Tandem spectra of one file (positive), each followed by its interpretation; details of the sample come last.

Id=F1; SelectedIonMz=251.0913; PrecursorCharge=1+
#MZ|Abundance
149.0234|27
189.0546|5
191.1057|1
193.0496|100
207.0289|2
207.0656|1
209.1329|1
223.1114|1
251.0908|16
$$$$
Composition C13H15O5+; not identified further. Estimated probability 0.99. Retention time: 9.8 min.
Peak assignments: 149.0234: C8H5O3+; 189.0546: C11H9O3+; 193.0496: C10H9O4+; 251.0908: C13H15O5+ (precursor)

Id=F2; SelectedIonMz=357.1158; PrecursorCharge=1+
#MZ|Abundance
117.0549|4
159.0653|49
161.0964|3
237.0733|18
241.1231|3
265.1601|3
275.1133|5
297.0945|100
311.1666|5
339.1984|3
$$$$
C14H22NaO9+; most likely C14H22O9 as [M+Na]+. No structure assigned. Estimated probability 0.96. Retention time: 9.9 min.
Peak assignments: 117.0549: C5H9O3+; 159.0653: C7H11O4+; 237.0733: C10H14NaO5+; 275.1133: C12H19O7+; 297.0945: C12H18NaO7+
Ranked candidates for C14H22O9 [M+Na]+: [2-acetyloxy-3-(2,3-diacetyloxypropoxy)propyl] acetate, CC(=O)OCC(COCC(COC(C)=O)OC(C)=O)OC(C)=O: 43%; CC(=O)OCC(COC(C)=O)OCC(COC(C)=O)OC(C)=O: 13%; CC(=O)OCC(COC(C)=O)OC(COC(C)=O)COC(C)=O: 9%; something else: 35%

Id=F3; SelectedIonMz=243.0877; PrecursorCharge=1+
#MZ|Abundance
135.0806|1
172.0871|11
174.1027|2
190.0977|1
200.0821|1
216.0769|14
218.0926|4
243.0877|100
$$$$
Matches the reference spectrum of lumichrome. Formula C12H10N4O2, ion [M+H]+, structure Cc1cc2nc3[nH]c(=O)[nH]c(=O)c3nc2cc1C. Retention time: 7.4 min.
Peak assignments: 172.0871: C10H10N3+; 200.0821: C11H10N3O+; 216.0769: C11H10N3O2+; 243.0877: C12H11N4O2+ (precursor)

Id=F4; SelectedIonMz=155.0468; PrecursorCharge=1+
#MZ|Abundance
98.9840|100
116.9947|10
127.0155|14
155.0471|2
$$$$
Composition C4H12O4P+; not identified further. Class: Organic phosphoric acids and derivatives. May be an in-source fragment. Estimated probability 1.00. Retention time: 7.6 min.
Peak assignments: 98.9840: H4O4P+; 127.0155: C2H8O4P+; 155.0471: C4H12O4P+ (precursor)

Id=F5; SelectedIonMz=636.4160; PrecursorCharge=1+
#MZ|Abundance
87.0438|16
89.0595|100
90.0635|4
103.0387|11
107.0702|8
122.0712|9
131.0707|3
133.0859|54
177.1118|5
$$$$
C28H62NO14+; most likely C28H58O14 as [M+NH4]+. No structure assigned. Estimated probability 0.93. Retention time: 7.2 min.
Peak assignments: 87.0438: C4H7O2+; 89.0595: C4H9O2+; 103.0387: C4H7O3+; 107.0702: C4H11O3+; 133.0859: C6H13O3+; 177.1118: C8H17O4+
Ranked candidates for C28H58O14 [M+NH4]+: CCOCCOCCOCCOCCOCCOCCOCCOCCOCCOCCOCCOCCOCCO: 19%; OCCOCCOCCOCCOCCOCCOCCCCOCCOCCOCCOCCOCCOCCO (in silico): 13%; something else: 68%

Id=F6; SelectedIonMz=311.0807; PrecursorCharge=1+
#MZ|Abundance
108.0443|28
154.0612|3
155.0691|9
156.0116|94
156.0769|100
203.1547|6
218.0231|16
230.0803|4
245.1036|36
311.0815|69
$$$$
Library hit: Sulfadimethoxine; C12H14N4O4S; [M+H]+; COc1cc(NS(=O)(=O)c2ccc(N)cc2)nc(OC)n1. Retention time: 8.8 min.
Peak assignments: 108.0443: C6H6NO+; 154.0612: C6H8N3O2+ (*Nc1cc(OC)nc(OC)n1); 156.0116: C6H6NO2S+ (*S(=O)(=O)c1ccc(N)cc1); 156.0769: C6H10N3O2+ (*Nc1cc(OC)nc(OC)n1); 218.0231: C6H8N3O4S+ (*S(=O)(=O)Nc1cc(OC)nc(OC)n1); 245.1036: C12H13N4O2+; 311.0815: C12H15N4O4S+ (precursor)

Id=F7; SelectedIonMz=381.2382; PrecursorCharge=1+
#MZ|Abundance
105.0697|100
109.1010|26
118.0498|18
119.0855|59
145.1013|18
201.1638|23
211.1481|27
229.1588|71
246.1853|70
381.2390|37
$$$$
Best formula C20H32N2O5 as [M+H]+; not identified further. Retention time: 8.0 min.
Peak assignments: 105.0697: C8H9+; 109.1010: C8H13+; 118.0498: C4H8NO3+; 119.0855: C9H11+; 145.1013: C11H13+; 201.1638: C15H21+; 229.1588: C16H21O+; 246.1853: C16H24NO+; 381.2390: C20H33N2O5+ (precursor)

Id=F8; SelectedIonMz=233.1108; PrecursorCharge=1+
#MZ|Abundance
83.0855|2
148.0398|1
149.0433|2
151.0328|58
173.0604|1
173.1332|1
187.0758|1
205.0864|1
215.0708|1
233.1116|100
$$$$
C13H17N2S+; most likely C13H16N2S as [M+H]+. No structure assigned. Estimated probability 0.96. Retention time: 10.5 min.
Peak assignments: 151.0328: C7H7N2S+; 233.1116: C13H17N2S+ (precursor)
Ranked candidates for C13H16N2S [M+H]+: N-Cyclohexyl-1,3-benzothiazol-2-amine, c1ccc2sc(NC3CCCCC3)nc2c1: 33%; something else: 67%

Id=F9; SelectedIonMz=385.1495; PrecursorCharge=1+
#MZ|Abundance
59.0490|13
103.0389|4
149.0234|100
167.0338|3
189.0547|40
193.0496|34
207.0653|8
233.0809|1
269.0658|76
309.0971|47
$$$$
C18H25O9+; most likely C18H24O9 as [M+H]+. No structure assigned. Estimated probability 0.94. Retention time: 10.3 min.
Peak assignments: 59.0490: C3H7O+; 103.0389: C4H7O3+; 149.0234: C8H5O3+; 189.0547: C11H9O3+; 193.0496: C10H9O4+; 207.0653: C11H11O4+; 269.0658: C12H13O7+; 309.0971: C15H17O7+

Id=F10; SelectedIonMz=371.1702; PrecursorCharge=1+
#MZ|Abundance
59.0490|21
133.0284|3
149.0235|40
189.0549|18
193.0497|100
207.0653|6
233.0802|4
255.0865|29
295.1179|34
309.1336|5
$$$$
C18H27O8+; most likely C18H26O8 as [M+H]+. No structure assigned. Estimated probability 0.97. Retention time: 10.2 min.
Peak assignments: 59.0490: C3H7O+; 149.0235: C8H5O3+; 189.0549: C11H9O3+; 193.0497: C10H9O4+; 207.0653: C11H11O4+; 255.0865: C12H15O6+; 295.1179: C15H19O6+; 309.1336: C16H21O6+

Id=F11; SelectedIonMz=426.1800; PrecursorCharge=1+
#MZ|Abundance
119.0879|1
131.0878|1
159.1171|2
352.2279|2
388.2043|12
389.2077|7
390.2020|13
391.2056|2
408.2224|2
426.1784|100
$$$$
No confident match or formula. Retention time: 8.5 min.

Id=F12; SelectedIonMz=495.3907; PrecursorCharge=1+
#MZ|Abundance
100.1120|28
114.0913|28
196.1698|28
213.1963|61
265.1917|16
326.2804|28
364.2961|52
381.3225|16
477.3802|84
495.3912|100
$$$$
C27H51N4O4+; most likely C27H50N4O4 as [M+H]+. No structure assigned. Estimated probability 0.88. Retention time: 9.2 min.
Peak assignments: 100.1120: C6H14N+; 114.0913: C6H12NO+; 196.1698: C12H22NO+; 213.1963: C12H25N2O+; 265.1917: C15H25N2O2+; 326.2804: C18H36N3O2+; 364.2961: C21H38N3O2+; 381.3225: C21H41N4O2+; 477.3802: C27H49N4O3+; 495.3912: C27H51N4O4+ (precursor)

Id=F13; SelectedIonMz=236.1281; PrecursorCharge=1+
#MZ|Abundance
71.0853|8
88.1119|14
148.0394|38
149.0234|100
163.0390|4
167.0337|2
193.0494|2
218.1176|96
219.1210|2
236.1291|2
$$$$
C13H18NO3+; most likely C13H17NO3 as [M+H]+. No structure assigned. Class: Benzene and substituted derivatives. Estimated probability 1.00. Retention time: 9.3 min.
Peak assignments: 71.0853: C5H11+; 88.1119: C5H14N+; 148.0394: C8H6NO2+; 149.0234: C8H5O3+; 218.1176: C13H16NO2+; 236.1291: C13H18NO3+ (precursor)
Ranked candidates for C13H17NO3 [M+H]+: 2-(2-methylbutylcarbamoyl)benzoic acid, CCC(C)CNC(=O)c1ccccc1C(=O)O: 20%; 2-(3-methylbutylcarbamoyl)benzoic acid, CC(C)CCNC(=O)c1ccccc1C(=O)O: 5%; something else: 75%

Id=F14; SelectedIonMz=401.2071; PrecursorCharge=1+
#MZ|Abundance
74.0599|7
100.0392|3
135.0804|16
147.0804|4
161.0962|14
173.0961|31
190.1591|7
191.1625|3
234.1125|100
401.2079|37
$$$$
C22H29N2O5+; most likely C22H28N2O5 as [M+H]+. No structure assigned. Estimated probability 0.88. Retention time: 8.6 min.
Peak assignments: 74.0599: C3H8NO+; 135.0804: C9H11O+; 161.0962: C11H13O+; 173.0961: C12H13O+; 190.1591: C13H20N+; 234.1125: C13H16NO3+; 401.2079: C22H29N2O5+ (precursor)
Ranked candidates for C22H28N2O5 [M+H]+: CC(Cc1ccc(OCC2CNC(=O)O2)cc1)NCC(O)COc1ccccc1 (in silico): 20%; something else: 80%

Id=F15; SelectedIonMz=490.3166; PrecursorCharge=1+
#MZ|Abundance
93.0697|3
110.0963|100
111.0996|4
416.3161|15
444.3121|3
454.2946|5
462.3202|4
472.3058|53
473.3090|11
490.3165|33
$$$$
Composition C28H44NO6+; not identified further. Estimated probability 1.00. Retention time: 9.6 min.
Peak assignments: 110.0963: C7H12N+; 416.3161: C26H42NO3+; 454.2946: C28H40NO4+; 462.3202: C27H44NO5+; 472.3058: C28H42NO5+; 490.3165: C28H44NO6+ (precursor)

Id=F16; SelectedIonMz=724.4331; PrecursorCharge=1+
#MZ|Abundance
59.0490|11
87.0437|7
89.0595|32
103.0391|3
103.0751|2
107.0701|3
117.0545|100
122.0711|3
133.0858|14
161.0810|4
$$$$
C31H66NO17+; most likely C31H62O17 as [M+NH4]+. No structure assigned. Estimated probability 0.96. Retention time: 8.9 min.
Peak assignments: 59.0490: C3H7O+; 87.0437: C4H7O2+; 89.0595: C4H9O2+; 117.0545: C5H9O3+; 133.0858: C6H13O3+; 161.0810: C7H13O4+
Ranked candidates for C31H62O17 [M+NH4]+: COC(=O)COCCOCCOCCOCCOCCOCCOCCOCCOCCOCCOCCOCCOCCOCCO: 44%; O=C(O)CCOCCOCCOCCOCCOCCOCCOCCOCCOCCOCCOCCOCCOCCOCCO: 9%; something else: 47%

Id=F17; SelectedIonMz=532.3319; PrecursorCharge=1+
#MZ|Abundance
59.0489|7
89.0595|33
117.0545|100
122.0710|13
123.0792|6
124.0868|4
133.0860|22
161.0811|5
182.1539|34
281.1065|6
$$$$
Composition C23H50NO12+; not identified further. Estimated probability 0.97. Retention time: 7.3 min.
Peak assignments: 59.0489: C3H7O+; 89.0595: C4H9O2+; 117.0545: C5H9O3+; 133.0860: C6H13O3+; 161.0811: C7H13O4+; 182.1539: C11H20NO+

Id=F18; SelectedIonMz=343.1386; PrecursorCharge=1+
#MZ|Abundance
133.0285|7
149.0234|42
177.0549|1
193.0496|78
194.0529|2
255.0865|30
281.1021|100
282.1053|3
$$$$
C16H23O8+; most likely C16H22O8 as [M+H]+. No structure assigned. Class: Benzene and substituted derivatives. Estimated probability 1.00. Retention time: 8.0 min.
Peak assignments: 133.0285: C8H5O2+; 149.0234: C8H5O3+; 193.0496: C10H9O4+; 255.0865: C12H15O6+; 281.1021: C14H17O6+
Ranked candidates for C16H22O8 [M+H]+: bis[2-(2-hydroxyethoxy)ethyl] benzene-1,3-dicarboxylate, O=C(OCCOCCO)c1cccc(C(=O)OCCOCCO)c1: 11%; bis[2-(2-hydroxyethoxy)ethyl] benzene-1,4-dicarboxylate, O=C(OCCOCCO)c1ccc(C(=O)OCCOCCO)cc1: 10%; something else: 79%

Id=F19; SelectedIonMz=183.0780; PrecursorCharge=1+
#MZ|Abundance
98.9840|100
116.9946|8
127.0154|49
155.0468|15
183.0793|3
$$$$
Best structure, with high confidence: Triethyl phosphate, CCOP(=O)(OCC)OCC (C6H15O4P, [M+H]+). Estimated probability 0.98. Retention time: 7.2 min.
Peak assignments: 98.9840: H4O4P+; 127.0154: C2H8O4P+; 155.0468: C4H12O4P+; 183.0793: C6H16O4P+ (precursor)
Ranked candidates for C6H15O4P [M+H]+: Triethyl phosphate, CCOP(=O)(OCC)OCC: 98%; something else: 2%

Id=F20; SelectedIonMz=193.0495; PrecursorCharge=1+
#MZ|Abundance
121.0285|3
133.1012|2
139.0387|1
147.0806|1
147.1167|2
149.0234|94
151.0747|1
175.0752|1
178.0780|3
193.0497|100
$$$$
Composition C10H9O4+; not identified further. Estimated probability 0.98. Retention time: 9.7 min.
Peak assignments: 149.0234: C8H5O3+; 193.0497: C10H9O4+ (precursor)
Ranked candidates: 4-[(2-hydroxyethoxy)carbonyl]benzoic acid, O=C(O)c1ccc(C(=O)OCCO)cc1 as [M+H-H2O]+: 14%; 3,4-dihydro-2,5-benzodioxocine-1,6-dione, O=C1OCCOC(=O)c2ccccc21 as [M+H]+: 9%; 3,6-dioxabicyclo[6.3.1]dodeca-1(12),8,10-triene-2,7-dione, O=C1OCCOC(=O)c2cccc1c2 as [M+H]+: 7%; 3,6-dioxabicyclo[6.2.2]dodeca-1(10),8,11-triene-2,7-dione, O=C1OCCOC(=O)c2ccc1cc2 as [M+H]+: 5%; something else: 65%

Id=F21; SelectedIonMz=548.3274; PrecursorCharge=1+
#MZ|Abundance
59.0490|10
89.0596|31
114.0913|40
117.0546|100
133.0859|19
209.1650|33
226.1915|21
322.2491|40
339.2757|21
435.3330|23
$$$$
Composition C23H50NO13+; not identified further. Estimated probability 0.93. Retention time: 7.6 min.
Peak assignments: 59.0490: C3H7O+; 89.0596: C4H9O2+; 117.0546: C5H9O3+; 133.0859: C6H13O3+

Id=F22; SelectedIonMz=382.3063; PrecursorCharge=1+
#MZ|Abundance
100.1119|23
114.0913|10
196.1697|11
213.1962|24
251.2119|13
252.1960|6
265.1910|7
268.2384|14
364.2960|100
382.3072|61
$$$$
C21H40N3O3+; most likely C21H39N3O3 as [M+H]+. No structure assigned. Class: Lactams. Estimated probability 0.93. Retention time: 8.2 min.
Peak assignments: 100.1119: C6H14N+; 114.0913: C6H12NO+; 196.1697: C12H22NO+; 213.1962: C12H25N2O+; 251.2119: C15H27N2O+; 252.1960: C15H26NO2+; 265.1910: C15H25N2O2+; 268.2384: C15H30N3O+; 364.2960: C21H38N3O2+; 382.3072: C21H40N3O3+ (precursor)
Ranked candidates for C21H39N3O3 [M+H]+: O=C1CCCCCCCC(=O)NCCCCCC(=O)NCCCCCCN1 (in silico): 21%; something else: 79%

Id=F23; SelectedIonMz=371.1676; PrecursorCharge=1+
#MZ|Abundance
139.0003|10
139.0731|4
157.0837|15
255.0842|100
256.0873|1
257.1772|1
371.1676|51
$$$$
C16H28NaO8+; most likely C16H28O8 as [M+Na]+. No structure assigned. Estimated probability 0.98. Retention time: 8.6 min.
Peak assignments: 139.0003: C4H4NaO4+; 139.0731: C6H12NaO2+; 157.0837: C6H14NaO3+; 255.0842: C10H16NaO6+; 371.1676: C16H28NaO8+ (precursor)
Ranked candidates for C16H28O8 [M+Na]+: CCC(CO)(CO)COC(=O)C=CC(=O)OCC(CC)(CO)CO (in silico): 9%; bis(2,6-dihydroxyhexyl) but-2-enedioate, O=C(C=CC(=O)OCC(O)CCCCO)OCC(O)CCCCO: 8%; bis(1,3-dimethoxy-2-methylpropan-2-yl) (Z)-but-2-enedioate, COCC(C)(COC)OC(=O)C=CC(=O)OC(C)(COC)COC: 3%; something else: 80%

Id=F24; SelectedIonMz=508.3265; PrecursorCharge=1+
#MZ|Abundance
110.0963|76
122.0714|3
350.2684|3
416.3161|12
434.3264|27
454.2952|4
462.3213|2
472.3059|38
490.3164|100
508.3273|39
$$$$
Composition C28H46NO7+; not identified further. Estimated probability 1.00. Retention time: 8.8 min.
Peak assignments: 110.0963: C7H12N+; 416.3161: C26H42NO3+; 434.3264: C26H44NO4+; 454.2952: C28H40NO4+; 472.3059: C28H42NO5+; 490.3164: C28H44NO6+; 508.3273: C28H46NO7+ (precursor)

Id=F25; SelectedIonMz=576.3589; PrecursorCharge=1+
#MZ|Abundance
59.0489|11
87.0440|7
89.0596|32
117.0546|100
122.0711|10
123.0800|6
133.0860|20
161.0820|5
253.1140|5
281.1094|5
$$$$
C25H54NO13+; most likely C25H50O13 as [M+NH4]+. No structure assigned. Class: Carboxylic acids and derivatives. Estimated probability 0.96. Retention time: 7.8 min.
Peak assignments: 59.0489: C3H7O+; 87.0440: C4H7O2+; 89.0596: C4H9O2+; 117.0546: C5H9O3+; 123.0800: C8H11O+; 133.0860: C6H13O3+
Ranked candidates for C25H50O13 [M+NH4]+: CCOCCOCCOCCOCCOCCOCCOCCOCCOCCOCCOCC(=O)OC: 29%; CCOC(=O)CCOCCOCCOCCOCCOCCOCCOCCOCCOCCOCCO: 6%; something else: 65%

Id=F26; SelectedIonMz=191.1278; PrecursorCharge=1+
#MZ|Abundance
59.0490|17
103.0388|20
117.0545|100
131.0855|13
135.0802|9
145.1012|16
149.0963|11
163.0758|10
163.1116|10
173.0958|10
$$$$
C9H19O4+; most likely C9H18O4 as [M+H]+. No structure assigned. Estimated probability 0.92. Retention time: 10.3 min.
Peak assignments: 59.0490: C3H7O+; 103.0388: C4H7O3+; 117.0545: C5H9O3+

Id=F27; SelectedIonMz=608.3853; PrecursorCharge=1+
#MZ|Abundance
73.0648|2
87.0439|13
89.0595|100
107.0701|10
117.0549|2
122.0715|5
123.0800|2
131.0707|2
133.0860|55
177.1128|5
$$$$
Level 3: C26H54O14 | [M+NH4]+ | HO-PEG13-OH or isomer | OCCOCCOCCOCCOCCOCCOCCOCCOCCOCCOCCOCCOCCO. Retention time: 7.1 min.
Peak assignments: 73.0648: C4H9O+; 87.0439: C4H7O2+; 89.0595: C4H9O2+; 133.0860: C6H13O3+; 177.1128: C8H17O4+

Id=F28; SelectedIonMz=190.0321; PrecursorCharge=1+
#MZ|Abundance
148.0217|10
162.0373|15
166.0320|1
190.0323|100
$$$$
Composition C10H8NOS+; not identified further. Estimated probability 0.99. Retention time: 8.9 min.
Peak assignments: 148.0217: C8H6NS+; 162.0373: C9H8NS+; 190.0323: C10H8NOS+ (precursor)
Ranked candidates for C10H9NO2S [M+H-H2O]+: 3-(1,3-benzothiazol-2-yl)propanoic acid, O=C(O)CCc1nc2ccccc2s1: 30%; something else: 70%

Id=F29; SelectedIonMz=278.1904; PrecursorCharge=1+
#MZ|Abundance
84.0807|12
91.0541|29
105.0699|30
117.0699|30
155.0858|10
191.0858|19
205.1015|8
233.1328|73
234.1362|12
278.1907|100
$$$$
Neutral formula C20H23N ([M+H]+); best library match Amitriptyline, SMILES CN(C)CCC=C1c2ccccc2CCc2ccccc21. Retention time: 10.0 min.
Peak assignments: 84.0807: C5H10N+; 91.0541: C7H7+ benzyl/tropylium; 105.0699: C8H9+; 117.0699: C9H9+; 155.0858: C12H11+; 191.0858: C15H11+; 205.1015: C16H13+ (*C=C1c2ccccc2CCc2ccccc21); 233.1328: C18H17+; 278.1907: C20H24N+ (precursor)

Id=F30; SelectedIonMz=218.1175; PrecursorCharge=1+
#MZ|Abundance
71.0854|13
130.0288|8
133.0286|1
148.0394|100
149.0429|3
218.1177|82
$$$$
Composition C13H16NO2+; not identified further. Estimated probability 1.00. Retention time: 9.4 min.
Peak assignments: 71.0854: C5H11+; 148.0394: C8H6NO2+; 218.1177: C13H16NO2+ (precursor)
Ranked candidates: 2-pentylisoindole-1,3-dione, CCCCCN1C(=O)c2ccccc2C1=O as [M+H]+: 17%; 2-(2,2-dimethylpropyl)isoindole-1,3-dione, CC(C)(C)CN1C(=O)c2ccccc2C1=O as [M+H]+: 5%; 2-[(2S)-2-methylbutyl]isoindole-1,3-dione, CCC(C)CN1C(=O)c2ccccc2C1=O as [M+H]+: 5%; 2-(3-methylbutyl)isoindole-1,3-dione, CC(C)CCN1C(=O)c2ccccc2C1=O as [M+H]+: 5%; 2-(3-methylbutylcarbamoyl)benzoic acid, CC(C)CCNC(=O)c1ccccc1C(=O)O as [M+H-H2O]+: 3%; something else: 65%

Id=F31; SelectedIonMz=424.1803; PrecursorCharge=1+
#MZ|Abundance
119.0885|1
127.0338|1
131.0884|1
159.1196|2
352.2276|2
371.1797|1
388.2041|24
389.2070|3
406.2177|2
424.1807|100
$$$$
No annotation. Retention time: 8.2 min.

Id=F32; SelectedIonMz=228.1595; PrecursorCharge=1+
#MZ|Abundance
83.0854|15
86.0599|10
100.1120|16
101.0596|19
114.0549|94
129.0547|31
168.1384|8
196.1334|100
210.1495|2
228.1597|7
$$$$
C12H22NO3+; most likely C12H21NO3 as [M+H]+. No structure assigned. Estimated probability 0.99. Retention time: 9.6 min.
Peak assignments: 83.0854: C6H11+; 86.0599: C4H8NO+; 100.1120: C6H14N+; 101.0596: C5H9O2+; 114.0549: C5H8NO2+; 129.0547: C6H9O3+; 168.1384: C10H18NO+; 196.1334: C11H18NO2+; 228.1597: C12H22NO3+ (precursor)
Ranked candidates for C12H21NO3 [M+H]+: COC(=O)CCCC(=O)NC1CCCCC1 (in silico): 16%; something else: 84%

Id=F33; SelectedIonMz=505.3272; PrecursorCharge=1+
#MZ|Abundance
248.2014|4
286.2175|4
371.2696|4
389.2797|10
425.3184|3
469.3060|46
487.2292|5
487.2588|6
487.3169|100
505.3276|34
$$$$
C28H45N2O6+; most likely C28H44N2O6 as [M+H]+. No structure assigned. Estimated probability 0.91. Retention time: 10.4 min.
Peak assignments: 286.2175: C19H28NO+; 371.2696: C23H35N2O2+; 389.2797: C23H37N2O3+; 469.3060: C28H41N2O4+; 487.3169: C28H43N2O5+; 505.3276: C28H45N2O6+ (precursor)

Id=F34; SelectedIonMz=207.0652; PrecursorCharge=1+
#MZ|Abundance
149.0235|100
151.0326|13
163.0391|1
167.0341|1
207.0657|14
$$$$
Composition C11H11O4+; not identified further. Estimated probability 1.00. Retention time: 9.6 min.
Peak assignments: 149.0235: C8H5O3+; 207.0657: C11H11O4+ (precursor)

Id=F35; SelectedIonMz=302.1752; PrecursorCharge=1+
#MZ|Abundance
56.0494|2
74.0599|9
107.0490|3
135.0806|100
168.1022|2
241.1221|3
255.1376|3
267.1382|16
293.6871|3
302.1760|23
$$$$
Composition C18H24NO3+; not identified further. Estimated probability 1.00. Retention time: 7.7 min.
Peak assignments: 74.0599: C3H8NO+; 135.0806: C9H11O+; 267.1382: C18H19O2+; 302.1760: C18H24NO3+ (precursor)

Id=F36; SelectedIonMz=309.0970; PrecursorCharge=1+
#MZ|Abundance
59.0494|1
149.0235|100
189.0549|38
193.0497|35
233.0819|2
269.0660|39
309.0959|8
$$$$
Composition C15H17O7+; not identified further. Estimated probability 0.99. Retention time: 10.5 min.
Peak assignments: 149.0235: C8H5O3+; 189.0549: C11H9O3+; 193.0497: C10H9O4+; 269.0660: C12H13O7+; 309.0959: C15H17O7+ (precursor)

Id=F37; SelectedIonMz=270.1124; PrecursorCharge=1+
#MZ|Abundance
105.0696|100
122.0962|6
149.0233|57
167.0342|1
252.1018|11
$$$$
C16H16NO3+; most likely C16H15NO3 as [M+H]+. No structure assigned. Estimated probability 1.00. Retention time: 10.0 min.
Peak assignments: 105.0696: C8H9+; 122.0962: C8H12N+; 149.0233: C8H5O3+; 252.1018: C16H14NO2+
Ranked candidates for C16H15NO3 [M+H]+: N-Phenethyl-phthalamic acid, O=C(O)c1ccccc1C(=O)NCCc1ccccc1: 48%; something else: 52%

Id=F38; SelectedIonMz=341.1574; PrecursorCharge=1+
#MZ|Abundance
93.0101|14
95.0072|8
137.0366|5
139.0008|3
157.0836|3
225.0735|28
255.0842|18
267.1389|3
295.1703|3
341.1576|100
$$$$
Not annotated. Retention time: 9.3 min.

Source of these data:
Source given for the study: environmental samples
Acquired on: Q Exactive
Preparation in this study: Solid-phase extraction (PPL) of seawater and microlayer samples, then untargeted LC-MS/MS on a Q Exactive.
Extract: solid-phase extraction (PPL)
Setting: seaspray mesocosm
Material: total organic matter
Study: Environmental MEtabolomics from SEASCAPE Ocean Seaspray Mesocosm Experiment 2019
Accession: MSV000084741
